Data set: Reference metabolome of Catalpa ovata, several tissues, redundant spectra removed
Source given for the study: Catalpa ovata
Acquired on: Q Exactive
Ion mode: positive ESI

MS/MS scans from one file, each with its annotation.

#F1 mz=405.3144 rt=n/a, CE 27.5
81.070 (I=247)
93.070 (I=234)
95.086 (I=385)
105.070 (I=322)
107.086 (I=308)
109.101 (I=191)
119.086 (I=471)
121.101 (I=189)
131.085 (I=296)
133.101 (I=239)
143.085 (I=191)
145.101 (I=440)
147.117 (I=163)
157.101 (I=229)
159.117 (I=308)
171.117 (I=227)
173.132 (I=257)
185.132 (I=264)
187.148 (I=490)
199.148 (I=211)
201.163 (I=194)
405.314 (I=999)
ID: Ion formula C29H41O+; adduct and structure open. (p = 0.93)

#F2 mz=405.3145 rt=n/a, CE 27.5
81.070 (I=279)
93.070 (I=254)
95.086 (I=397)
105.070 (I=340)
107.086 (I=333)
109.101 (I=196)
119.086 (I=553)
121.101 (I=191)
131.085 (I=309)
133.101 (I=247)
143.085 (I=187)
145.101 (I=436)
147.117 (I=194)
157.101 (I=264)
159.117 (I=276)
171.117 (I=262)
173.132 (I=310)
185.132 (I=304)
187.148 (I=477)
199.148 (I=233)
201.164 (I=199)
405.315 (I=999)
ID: Ion formula C29H41O+; adduct and structure open. (p = 0.93)

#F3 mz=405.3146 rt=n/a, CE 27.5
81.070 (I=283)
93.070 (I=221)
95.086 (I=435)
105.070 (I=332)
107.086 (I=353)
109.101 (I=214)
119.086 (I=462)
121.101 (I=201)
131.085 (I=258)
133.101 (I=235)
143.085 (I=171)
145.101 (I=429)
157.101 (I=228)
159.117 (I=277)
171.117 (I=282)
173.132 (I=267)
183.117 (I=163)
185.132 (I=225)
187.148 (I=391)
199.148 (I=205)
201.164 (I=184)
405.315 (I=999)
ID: Ion formula C29H41O+; adduct and structure open. (p = 0.93)

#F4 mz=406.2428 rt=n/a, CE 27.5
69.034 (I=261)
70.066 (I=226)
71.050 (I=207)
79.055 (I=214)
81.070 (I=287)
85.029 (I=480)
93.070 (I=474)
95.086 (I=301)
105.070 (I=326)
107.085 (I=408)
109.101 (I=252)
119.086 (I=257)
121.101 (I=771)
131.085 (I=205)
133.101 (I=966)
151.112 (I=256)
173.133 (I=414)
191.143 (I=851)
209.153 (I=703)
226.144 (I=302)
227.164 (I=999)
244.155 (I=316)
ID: Ion formula C19H36NO8+; adduct and structure open. Likely class: Prenol lipids. (p = 1.00)

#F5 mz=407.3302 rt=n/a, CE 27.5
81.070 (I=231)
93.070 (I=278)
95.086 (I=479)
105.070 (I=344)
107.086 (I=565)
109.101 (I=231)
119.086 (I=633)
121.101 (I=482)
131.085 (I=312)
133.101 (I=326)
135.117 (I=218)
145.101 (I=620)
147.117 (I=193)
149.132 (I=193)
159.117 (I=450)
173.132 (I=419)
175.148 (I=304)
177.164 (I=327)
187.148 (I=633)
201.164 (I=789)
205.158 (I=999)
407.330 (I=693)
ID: Ion formula C29H43O+; adduct and structure open. (p = 0.97)

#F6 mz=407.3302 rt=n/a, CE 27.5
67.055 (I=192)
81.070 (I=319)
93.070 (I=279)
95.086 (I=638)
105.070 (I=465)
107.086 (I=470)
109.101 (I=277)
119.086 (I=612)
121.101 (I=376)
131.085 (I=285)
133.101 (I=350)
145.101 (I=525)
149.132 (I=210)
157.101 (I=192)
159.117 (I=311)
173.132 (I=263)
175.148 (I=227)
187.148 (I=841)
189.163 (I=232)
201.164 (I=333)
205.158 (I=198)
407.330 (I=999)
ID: Main product ions: 187.148 C14H19+, 95.086 C7H11+. Ion formula C29H43O+; adduct and structure open. (p = 0.95)

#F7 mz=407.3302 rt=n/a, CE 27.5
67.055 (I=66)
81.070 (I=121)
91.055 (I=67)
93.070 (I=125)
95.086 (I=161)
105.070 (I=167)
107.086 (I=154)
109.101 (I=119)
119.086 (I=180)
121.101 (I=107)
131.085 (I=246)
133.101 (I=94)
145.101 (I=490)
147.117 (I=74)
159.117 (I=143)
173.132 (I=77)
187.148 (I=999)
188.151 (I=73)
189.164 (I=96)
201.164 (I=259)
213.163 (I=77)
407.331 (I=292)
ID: Fragment formulas: 201.164 C15H21+, 187.148 C14H19+, 145.101 C11H13+, 131.085 C10H11+, 119.086 C9H11+, 105.070 C8H9+. Ion formula C29H43O+; adduct and structure open. (p = 0.95)

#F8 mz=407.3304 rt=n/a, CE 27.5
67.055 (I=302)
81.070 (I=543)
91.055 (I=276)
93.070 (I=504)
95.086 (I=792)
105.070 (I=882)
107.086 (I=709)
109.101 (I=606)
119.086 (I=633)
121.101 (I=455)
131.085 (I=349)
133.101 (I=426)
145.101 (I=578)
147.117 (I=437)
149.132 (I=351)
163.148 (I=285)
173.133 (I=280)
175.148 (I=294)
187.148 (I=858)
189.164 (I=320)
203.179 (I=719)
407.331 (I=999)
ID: Ion formula C29H43O+; adduct and structure open. (p = 0.95)
